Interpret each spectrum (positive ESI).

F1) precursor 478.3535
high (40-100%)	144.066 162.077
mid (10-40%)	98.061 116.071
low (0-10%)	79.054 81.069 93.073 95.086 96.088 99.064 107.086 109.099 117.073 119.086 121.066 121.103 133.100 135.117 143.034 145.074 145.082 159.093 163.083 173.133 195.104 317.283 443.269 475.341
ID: C28H47NO5, seen as [M+H]+: FA 22:3 amide of aminoadipate. Compound class: N-acyl amide. Observed at 496 s.
Peak assignments: 79.054 = C6H7+ | 81.069 = C6H9+ | 95.086 = C7H11+ | 98.061 = C5H8NO+ | 107.086 = C8H11+ | 116.071 = C5H10NO2+ | 119.086 = C9H11+ | 121.066 = C8H9O+ | 135.117 = C10H15+ | 143.034 = C6H7O4+ | 162.077 = C6H12NO4+ | 173.133 = C13H17+ | 317.283 = C22H37O+ (loss of C6H11NO4)

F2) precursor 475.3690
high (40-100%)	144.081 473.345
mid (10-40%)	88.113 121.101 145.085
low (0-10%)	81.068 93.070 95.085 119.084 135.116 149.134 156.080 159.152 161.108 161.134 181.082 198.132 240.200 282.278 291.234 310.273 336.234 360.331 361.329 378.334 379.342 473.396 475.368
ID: Likely formula C32H46N2O ([M+H]+, ion C32H47N2O+). Class: Indoles and derivatives. (p = 0.95). Observed at 562 s.
Peak assignments: 88.113 = C5H14N+ | 95.085 = C7H11+ | 121.101 = C9H13+ | 161.108 = C10H13N2+ | 336.234 = C23H30NO+ (loss of C9H17N) | 475.368 = C32H47N2O+ precursor

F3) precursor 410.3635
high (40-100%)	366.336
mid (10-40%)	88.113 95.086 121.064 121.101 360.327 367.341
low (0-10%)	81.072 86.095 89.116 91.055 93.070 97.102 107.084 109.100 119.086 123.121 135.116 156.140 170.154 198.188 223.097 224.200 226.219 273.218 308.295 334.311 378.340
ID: The ion is C25H48NO3+. (p = 0.96). Observed at 506 s.
Peak assignments: 88.113 = C5H14N+ | 91.055 = C7H7+ | 95.086 = C7H11+ | 119.086 = C9H11+ | 121.064 = C8H9O+ | 121.101 = C9H13+ | 170.154 = C10H20NO+ | 308.295 = C20H38NO+ (loss of C5H10O2) | 334.311 = C22H40NO+ (loss of C3H8O2) | 360.327 = C24H42NO+ (loss of CH6O2) | 366.336 = C23H44NO2+ (loss of C2H4O)

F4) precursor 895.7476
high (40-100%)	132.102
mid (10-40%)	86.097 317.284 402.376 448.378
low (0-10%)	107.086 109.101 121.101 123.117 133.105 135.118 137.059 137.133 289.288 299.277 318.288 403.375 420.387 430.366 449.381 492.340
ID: No confident match or formula. Observed at 551 s.

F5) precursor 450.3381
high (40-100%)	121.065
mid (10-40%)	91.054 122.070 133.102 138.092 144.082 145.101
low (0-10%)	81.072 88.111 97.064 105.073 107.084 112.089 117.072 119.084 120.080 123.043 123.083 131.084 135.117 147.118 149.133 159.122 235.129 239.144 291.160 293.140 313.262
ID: The ion is C30H44NO2+. (p = 1.00). Observed at 510 s.
Peak assignments: 88.111 = C5H14N+ | 91.054 = C7H7+ | 97.064 = C6H9O+ | 120.080 = C8H10N+ | 121.065 = C8H9O+ | 133.102 = C10H13+ | 135.117 = C10H15+ | 138.092 = C8H12NO+ | 145.101 = C11H13+ | 147.118 = C11H15+ | 149.133 = C11H17+ | 239.144 = C17H19O+

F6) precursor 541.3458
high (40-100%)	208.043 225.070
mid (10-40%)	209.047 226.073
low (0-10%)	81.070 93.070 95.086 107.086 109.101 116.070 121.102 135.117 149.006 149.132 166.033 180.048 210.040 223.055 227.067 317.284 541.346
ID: No annotation. Observed at 533 s.

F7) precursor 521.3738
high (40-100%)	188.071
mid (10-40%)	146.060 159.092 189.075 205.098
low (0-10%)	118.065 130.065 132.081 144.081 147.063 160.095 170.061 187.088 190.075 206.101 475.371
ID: The ion is C33H49N2O3+. Class: Carboxylic acids and derivatives. (p = 0.99). Observed at 535 s.
Peak assignments: 130.065 = C9H8N+ | 132.081 = C9H10N+ | 146.060 = C9H8NO+ | 159.092 = C10H11N2+ | 188.071 = C11H10NO2+ | 205.098 = C11H13N2O2+

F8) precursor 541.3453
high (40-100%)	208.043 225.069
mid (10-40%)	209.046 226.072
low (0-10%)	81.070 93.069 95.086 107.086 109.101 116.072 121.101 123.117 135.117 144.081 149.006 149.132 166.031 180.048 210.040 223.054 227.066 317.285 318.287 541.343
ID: No confident match or formula. Observed at 532 s.

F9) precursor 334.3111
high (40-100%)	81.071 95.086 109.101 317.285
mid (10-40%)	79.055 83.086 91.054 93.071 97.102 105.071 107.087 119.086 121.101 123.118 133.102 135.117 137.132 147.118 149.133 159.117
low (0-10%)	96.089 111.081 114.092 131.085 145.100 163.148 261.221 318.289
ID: The ion is C22H40NO+. (p = 1.00). Observed at 540 s.
Peak assignments: 79.055 = C6H7+ | 81.071 = C6H9+ | 83.086 = C6H11+ | 91.054 = C7H7+ | 93.071 = C7H9+ | 95.086 = C7H11+ | 97.102 = C7H13+ | 105.071 = C8H9+ | 109.101 = C8H13+ | 111.081 = C7H11O+ | 114.092 = C6H12NO+ | 119.086 = C9H11+ | 121.101 = C9H13+ | 123.118 = C9H15+ | 133.102 = C10H13+ | 135.117 = C10H15+ (loss of C12H25NO) | 137.132 = C10H17+ (loss of C12H23NO) | 147.118 = C11H15+ (loss of C11H25NO) | 149.133 = C11H17+ (loss of C11H23NO) | 159.117 = C12H15+ (loss of C10H25NO) | 163.148 = C12H19+ (loss of C10H21NO) | 261.221 = C18H29O+ (loss of C4H11N) | 317.285 = C22H37O+ (loss of NH3)

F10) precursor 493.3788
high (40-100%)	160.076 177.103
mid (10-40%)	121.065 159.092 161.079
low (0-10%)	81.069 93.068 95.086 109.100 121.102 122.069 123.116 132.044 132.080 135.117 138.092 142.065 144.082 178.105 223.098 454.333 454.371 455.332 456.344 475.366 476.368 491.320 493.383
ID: The ion is C32H49N2O2+. Class: Indoles and derivatives. (p = 0.98). Observed at 545 s.
Peak assignments: 121.065 = C8H9O+ | 132.044 = C8H6NO+ | 132.080 = C9H10N+ | 138.092 = C8H12NO+ | 159.092 = C10H11N2+ | 160.076 = C10H10NO+ | 177.103 = C10H13N2O+ | 493.383 = C32H49N2O2+ precursor

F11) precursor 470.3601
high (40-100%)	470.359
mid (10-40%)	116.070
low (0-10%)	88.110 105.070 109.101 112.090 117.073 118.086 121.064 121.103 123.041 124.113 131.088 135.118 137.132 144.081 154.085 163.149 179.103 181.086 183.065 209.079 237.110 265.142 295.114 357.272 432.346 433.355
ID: Likely formula C28H49NO3 ([M+Na]+, ion C28H49NNaO3+). Class: Carboxylic acids and derivatives. This ion alone may not settle the call. (p = 0.90). Observed at 551 s.
Peak assignments: 109.101 = C8H13+ | 116.070 = C5H10NO2+ | 118.086 = C5H12NO2+ | 123.041 = C5H8NaO2+ | 137.132 = C10H17+ | 154.085 = C6H13NNaO2+ | 163.149 = C12H19+ | 181.086 = C10H13O3+ | 470.359 = C28H49NNaO3+ precursor

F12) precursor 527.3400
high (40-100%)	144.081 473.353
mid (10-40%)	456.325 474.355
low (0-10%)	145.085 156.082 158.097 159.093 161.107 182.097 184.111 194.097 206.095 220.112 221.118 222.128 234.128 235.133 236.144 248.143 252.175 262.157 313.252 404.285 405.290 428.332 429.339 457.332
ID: Unknown. Observed at 534 s.

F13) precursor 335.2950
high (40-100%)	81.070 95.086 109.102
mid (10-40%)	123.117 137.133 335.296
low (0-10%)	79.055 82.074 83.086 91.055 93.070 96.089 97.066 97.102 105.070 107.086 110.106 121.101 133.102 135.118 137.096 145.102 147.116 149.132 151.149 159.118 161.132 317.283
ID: The ion is C22H39O2+. (p = 1.00). Observed at 556 s.
Peak assignments: 79.055 = C6H7+ | 81.070 = C6H9+ | 83.086 = C6H11+ | 93.070 = C7H9+ | 95.086 = C7H11+ | 97.102 = C7H13+ | 105.070 = C8H9+ | 107.086 = C8H11+ | 109.102 = C8H13+ | 121.101 = C9H13+ | 123.117 = C9H15+ | 133.102 = C10H13+ | 135.118 = C10H15+ | 137.133 = C10H17+ (loss of C12H22O2) | 151.149 = C11H19+ (loss of C11H20O2) | 161.132 = C12H17+ (loss of C10H22O2) | 335.296 = C22H39O2+ precursor

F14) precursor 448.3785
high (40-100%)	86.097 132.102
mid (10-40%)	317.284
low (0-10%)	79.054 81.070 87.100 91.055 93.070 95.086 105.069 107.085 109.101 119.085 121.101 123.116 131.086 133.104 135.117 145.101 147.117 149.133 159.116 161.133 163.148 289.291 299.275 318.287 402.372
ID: Likely formula C28H49NO3 ([M+H]+, ion C28H50NO3+). Class: Carboxylic acids and derivatives. (p = 0.99). Observed at 551 s.
Peak assignments: 86.097 = C5H12N+ | 93.070 = C7H9+ | 95.086 = C7H11+ | 107.085 = C8H11+ | 109.101 = C8H13+ | 121.101 = C9H13+ | 132.102 = C6H14NO2+ | 135.117 = C10H15+ | 149.133 = C11H17+ | 317.284 = C22H37O+ (loss of C6H13NO2)

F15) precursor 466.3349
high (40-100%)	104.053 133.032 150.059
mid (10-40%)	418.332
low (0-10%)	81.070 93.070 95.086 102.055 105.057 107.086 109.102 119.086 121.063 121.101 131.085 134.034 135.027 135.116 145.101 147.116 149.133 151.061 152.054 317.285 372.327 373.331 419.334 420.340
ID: Likely formula C27H47NO3S ([M+H]+, ion C27H48NO3S+). Class: Carboxylic acids and derivatives. (p = 0.98). Observed at 536 s.
Peak assignments: 93.070 = C7H9+ | 102.055 = C4H8NO2+ | 104.053 = C4H10NS+ | 121.101 = C9H13+ | 133.032 = C5H9O2S+ | 150.059 = C5H12NO2S+ | 152.054 = C8H10NS+ | 317.285 = C22H37O+ (loss of C5H11NO2S) | 372.327 = C25H42NO+ (loss of C2H6O2S) | 418.332 = C26H44NO3+ (loss of CH4S)

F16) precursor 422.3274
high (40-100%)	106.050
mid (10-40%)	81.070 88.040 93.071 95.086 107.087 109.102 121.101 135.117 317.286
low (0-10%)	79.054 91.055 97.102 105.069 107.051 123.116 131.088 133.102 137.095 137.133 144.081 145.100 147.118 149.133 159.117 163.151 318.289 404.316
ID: The ion is C25H44NO4+. Class: Carboxylic acids and derivatives. (p = 0.99). Observed at 496 s.
Peak assignments: 79.054 = C6H7+ | 81.070 = C6H9+ | 88.040 = C3H6NO2+ | 93.071 = C7H9+ | 95.086 = C7H11+ | 106.050 = C3H8NO3+ | 107.087 = C8H11+ | 109.102 = C8H13+ | 121.101 = C9H13+ | 123.116 = C9H15+ | 133.102 = C10H13+ | 135.117 = C10H15+ | 147.118 = C11H15+ | 149.133 = C11H17+ | 317.286 = C22H37O+ (loss of C3H7NO3) | 404.316 = C25H42NO3+ (loss of H2O)

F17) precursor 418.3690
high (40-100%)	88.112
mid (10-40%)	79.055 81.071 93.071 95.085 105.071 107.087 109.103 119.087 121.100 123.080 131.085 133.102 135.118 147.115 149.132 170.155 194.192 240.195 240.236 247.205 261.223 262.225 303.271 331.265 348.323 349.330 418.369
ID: The ion is C27H48NO2+. (p = 0.99). Observed at 557 s.
Candidates for C27H44O2 [M+NH4]+, with the chance of each: 0.27 alfacalcidol, C=C1C(=CC=C2CCCC3(C)C2CCC3C(C)CCCC(C)C)CC(O)CC1O | 0.15 Calcidiol, C=C1CCC(O)CC1=CC=C1CCCC2(C)C1CCC2C(C)CCCC(C)(C)O | 0.58 none of these
Peak assignments: 81.071 = C6H9+ | 88.112 = C5H14N+ | 93.071 = C7H9+ | 95.085 = C7H11+ | 123.080 = C8H11O+ | 131.085 = C10H11+ | 133.102 = C10H13+ | 149.132 = C11H17+ | 170.155 = C10H20NO+ | 194.192 = C13H24N+ | 247.205 = C17H27O+ (loss of C10H21NO) | 261.223 = C18H29O+ (loss of C9H19NO) | 331.265 = C22H35O2+ (loss of C5H13N) | 418.369 = C27H48NO2+ precursor

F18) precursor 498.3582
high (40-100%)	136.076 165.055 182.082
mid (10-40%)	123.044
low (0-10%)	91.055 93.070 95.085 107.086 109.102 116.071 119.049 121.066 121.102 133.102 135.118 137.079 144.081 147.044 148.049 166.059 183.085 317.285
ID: The ion is C31H48NO4+. Class: Carboxylic acids and derivatives. (p = 0.99). Observed at 511 s.
Peak assignments: 91.055 = C7H7+ | 119.049 = C8H7O+ | 123.044 = C7H7O2+ | 136.076 = C8H10NO+ | 147.044 = C9H7O2+ | 165.055 = C9H9O3+ | 182.082 = C9H12NO3+

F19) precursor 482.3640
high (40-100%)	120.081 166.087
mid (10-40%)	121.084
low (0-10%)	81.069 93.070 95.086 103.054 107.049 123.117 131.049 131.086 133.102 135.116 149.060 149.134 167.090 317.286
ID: FA 22:3 amide of phenylalanine, C31H47NO3, [M+H]+ (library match). Belongs to N-acyl amide. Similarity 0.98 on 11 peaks. Observed at 548 s.
Peak assignments: 93.070 = C7H9+ | 95.086 = C7H11+ | 103.054 = C8H7+ | 107.049 = C7H7O+ | 120.081 = C8H10N+ | 131.049 = C9H7O+ | 131.086 = C10H11+ | 135.116 = C10H15+ | 149.060 = C9H9O2+ | 166.087 = C9H12NO2+ | 317.286 = C22H37O+ (loss of C9H11NO2)

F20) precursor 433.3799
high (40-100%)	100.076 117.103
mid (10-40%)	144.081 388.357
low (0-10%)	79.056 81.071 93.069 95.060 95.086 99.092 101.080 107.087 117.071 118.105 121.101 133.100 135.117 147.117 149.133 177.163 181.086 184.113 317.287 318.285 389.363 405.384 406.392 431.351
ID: Tentative composition C27H49N2O2+. (p = 0.81). Observed at 519 s.
Peak assignments: 95.060 = C5H7N2+ | 95.086 = C7H11+ | 99.092 = C5H11N2+ | 100.076 = C5H10NO+ | 107.087 = C8H11+ | 117.103 = C5H13N2O+ | 121.101 = C9H13+ | 135.117 = C10H15+ | 147.117 = C11H15+ | 388.357 = C26H46NO+ (loss of CH3NO) | 405.384 = C26H49N2O+ (loss of CO)

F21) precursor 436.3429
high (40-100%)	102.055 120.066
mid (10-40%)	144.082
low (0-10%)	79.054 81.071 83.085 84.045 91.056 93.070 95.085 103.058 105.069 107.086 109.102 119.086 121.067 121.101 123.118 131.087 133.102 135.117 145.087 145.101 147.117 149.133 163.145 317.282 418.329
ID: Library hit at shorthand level: FA 22:3 amide of threonine | C26H45NO4 | [M+H]+. Belongs to N-acyl amide. Observed at 507 s.
Peak assignments: 79.054 = C6H7+ | 83.085 = C6H11+ | 84.045 = C4H6NO+ | 93.070 = C7H9+ | 95.085 = C7H11+ | 102.055 = C4H8NO2+ | 105.069 = C8H9+ | 107.086 = C8H11+ | 119.086 = C9H11+ | 120.066 = C4H10NO3+ | 121.101 = C9H13+ | 131.087 = C10H11+ | 133.102 = C10H13+ | 135.117 = C10H15+ | 145.101 = C11H13+ | 147.117 = C11H15+ | 149.133 = C11H17+

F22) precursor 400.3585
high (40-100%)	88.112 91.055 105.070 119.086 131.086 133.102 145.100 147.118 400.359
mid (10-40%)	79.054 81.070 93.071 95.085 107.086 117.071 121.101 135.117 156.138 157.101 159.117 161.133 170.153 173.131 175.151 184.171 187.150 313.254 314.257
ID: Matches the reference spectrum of *NCCCCC with * = one 22:5 acyl chain: C27H45NO, ion [M+H]+. Observed at 554 s.
Peak assignments: 79.054 = C6H7+ | 81.070 = C6H9+ | 88.112 = C5H14N+ | 91.055 = C7H7+ | 95.085 = C7H11+ | 105.070 = C8H9+ | 107.086 = C8H11+ | 117.071 = C9H9+ | 119.086 = C9H11+ | 121.101 = C9H13+ | 131.086 = C10H11+ | 133.102 = C10H13+ | 135.117 = C10H15+ | 147.118 = C11H15+ | 156.138 = C9H18NO+ | 157.101 = C12H13+ | 159.117 = C12H15+ | 161.133 = C12H17+ | 170.153 = C10H20NO+ | 184.171 = C11H22NO+ | 313.254 = C22H33O+ (loss of C5H13N) | 400.359 = C27H46NO+ precursor

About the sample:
MS platform: maXis
Sample: material: synthetic N-acyl amide mixture from C22:3 fatty acid; method: LC-MS/MS positive mode, maXis Q-ToF; run type: standard
Dataset: Synthetic mixtures of acyl amides
MassIVE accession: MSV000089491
